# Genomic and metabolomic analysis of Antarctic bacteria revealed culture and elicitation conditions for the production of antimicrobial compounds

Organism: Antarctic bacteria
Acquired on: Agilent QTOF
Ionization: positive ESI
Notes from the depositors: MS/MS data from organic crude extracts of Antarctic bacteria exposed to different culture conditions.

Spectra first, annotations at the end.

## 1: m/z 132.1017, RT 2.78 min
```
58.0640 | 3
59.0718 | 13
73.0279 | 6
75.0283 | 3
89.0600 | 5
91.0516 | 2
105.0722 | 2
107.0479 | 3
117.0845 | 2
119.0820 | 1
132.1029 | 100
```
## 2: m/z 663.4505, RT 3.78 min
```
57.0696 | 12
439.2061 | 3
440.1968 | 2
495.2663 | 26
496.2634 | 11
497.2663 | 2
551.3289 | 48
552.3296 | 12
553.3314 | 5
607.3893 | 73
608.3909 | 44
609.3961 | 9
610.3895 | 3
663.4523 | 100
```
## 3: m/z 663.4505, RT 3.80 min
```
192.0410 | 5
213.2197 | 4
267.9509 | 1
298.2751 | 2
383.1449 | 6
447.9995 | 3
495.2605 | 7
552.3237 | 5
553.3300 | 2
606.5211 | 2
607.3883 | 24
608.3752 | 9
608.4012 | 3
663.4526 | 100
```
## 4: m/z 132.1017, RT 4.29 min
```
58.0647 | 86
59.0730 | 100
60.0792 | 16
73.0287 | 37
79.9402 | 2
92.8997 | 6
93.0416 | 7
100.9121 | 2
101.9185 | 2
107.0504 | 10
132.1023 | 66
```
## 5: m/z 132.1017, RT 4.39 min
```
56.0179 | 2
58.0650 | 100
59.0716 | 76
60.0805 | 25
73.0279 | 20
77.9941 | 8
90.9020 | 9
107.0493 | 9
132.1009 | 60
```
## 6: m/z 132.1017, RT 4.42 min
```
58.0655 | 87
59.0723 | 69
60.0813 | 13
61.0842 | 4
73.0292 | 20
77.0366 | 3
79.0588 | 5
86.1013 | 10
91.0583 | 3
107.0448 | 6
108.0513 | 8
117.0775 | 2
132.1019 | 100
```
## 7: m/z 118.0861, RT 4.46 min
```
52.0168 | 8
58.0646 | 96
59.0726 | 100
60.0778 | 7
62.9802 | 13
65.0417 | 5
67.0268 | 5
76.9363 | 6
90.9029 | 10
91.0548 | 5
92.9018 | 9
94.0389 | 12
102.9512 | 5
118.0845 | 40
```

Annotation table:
1 (132.1017): Ion formula C6H14NO2+; adduct and structure open.
Chance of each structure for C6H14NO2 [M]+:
- (2-hydroxy-3-oxopropyl)-trimethylazanium, C[N+](C)(C)CC(O)C=O 0.07
- (2-methoxy-2-oxoethyl)-trimethylazanium, COC(=O)C[N+](C)(C)C 0.07
- acetyloxymethyl(trimethyl)azanium, CC(=O)OC[N+](C)(C)C 0.07
- none of these 0.79
Peak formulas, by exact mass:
- 58.0640 C3H8N+ (loss of C3H6O2)
- 73.0279 C3H5O2+ (loss of C3H9N)
- 89.0600 C4H9O2+ (loss of C2H5N)
- 132.1029 C6H14NO2+ (precursor)
2 (663.4505): Putatively Tris(2,4-di-tert-butylphenyl)phosphate (C42H63O4P, [M+H]+): CC(C)(C)c1ccc(OP(=O)(Oc2ccc(C(C)(C)C)cc2C(C)(C)C)Oc2ccc(C(C)(C)C)cc2C(C)(C)C)c(C(C)(C)C)c1. Belongs to Organic acids and derivatives / Organic phosphoric acids and derivatives.
Peak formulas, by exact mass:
- 439.2061 C26H32O4P+
- 495.2663 C30H40O4P+
- 551.3289 C34H48O4P+
- 607.3893 C38H56O4P+ (loss of C4H8)
- 663.4523 C42H64O4P+ (precursor)
3 (663.4505): Ion formula C42H64O4P+; adduct and structure open. Class: Organic phosphoric acids and derivatives.
Chance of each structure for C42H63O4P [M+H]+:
- Tris(2,4-di-tert-butylphenyl)phosphate, CC(C)(C)c1ccc(OP(=O)(Oc2ccc(C(C)(C)C)cc2C(C)(C)C)Oc2ccc(C(C)(C)C)cc2C(C)(C)C)c(C(C)(C)C)c1 0.16
- tris(3,5-dibutylphenyl) phosphate, CCCCc1cc(CCCC)cc(OP(=O)(Oc2cc(CCCC)cc(CCCC)c2)Oc2cc(CCCC)cc(CCCC)c2)c1 0.05
- tris[3,5-di(butan-2-yl)phenyl] phosphate, CCC(C)c1cc(OP(=O)(Oc2cc(C(C)CC)cc(C(C)CC)c2)Oc2cc(C(C)CC)cc(C(C)CC)c2)cc(C(C)CC)c1 0.04
- tris(3,5-ditert-butylphenyl) phosphate, CC(C)(C)c1cc(OP(=O)(Oc2cc(C(C)(C)C)cc(C(C)(C)C)c2)Oc2cc(C(C)(C)C)cc(C(C)(C)C)c2)cc(C(C)(C)C)c1 0.03
- none of these 0.72
Peak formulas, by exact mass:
- 213.2197 C14H29O+
- 495.2605 C30H40O4P+
- 607.3883 C38H56O4P+ (loss of C4H8)
- 663.4526 C42H64O4P+ (precursor)
4 (132.1017): Ion formula C6H14NO2+; adduct and structure open. Class: Organonitrogen compounds.
Chance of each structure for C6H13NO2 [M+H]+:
- Beta-alanine betaine, C[N+](C)(C)CCC(=O)[O-] 0.52
- none of these 0.48
Peak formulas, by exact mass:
- 58.0647 C3H8N+ (loss of C3H6O2)
- 73.0287 C3H5O2+ (loss of C3H9N)
- 132.1023 C6H14NO2+ (precursor)
5 (132.1017): Ion formula C6H14NO2+; adduct and structure open. Class: Organonitrogen compounds. Confidence 1.00.
Chance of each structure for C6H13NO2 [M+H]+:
- Beta-alanine betaine, C[N+](C)(C)CCC(=O)[O-] 0.52
- none of these 0.48
Peak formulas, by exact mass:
- 58.0650 C3H8N+ (loss of C3H6O2)
- 60.0805 C3H10N+ (loss of C3H4O2)
- 73.0279 C3H5O2+ (loss of C3H9N)
- 132.1009 C6H14NO2+ (precursor)
6 (132.1017): Ion formula C6H14NO2+; adduct and structure open. Class: Organonitrogen compounds.
Chance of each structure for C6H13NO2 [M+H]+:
- Beta-alanine betaine, C[N+](C)(C)CCC(=O)[O-] 0.52
- none of these 0.48
Peak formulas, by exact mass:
- 58.0655 C3H8N+ (loss of C3H6O2)
- 60.0813 C3H10N+ (loss of C3H4O2)
- 73.0292 C3H5O2+ (loss of C3H9N)
- 132.1019 C6H14NO2+ (precursor)
7 (118.0861): Ion formula C5H12NO2+; adduct and structure open. Class: Carboxylic acids and derivatives. Confidence 0.99.
Peak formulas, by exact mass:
- 52.0168 C3H2N+ (loss of C2H10O2)
- 58.0646 C3H8N+ (loss of C2H4O2)
- 118.0845 C5H12NO2+ (precursor)
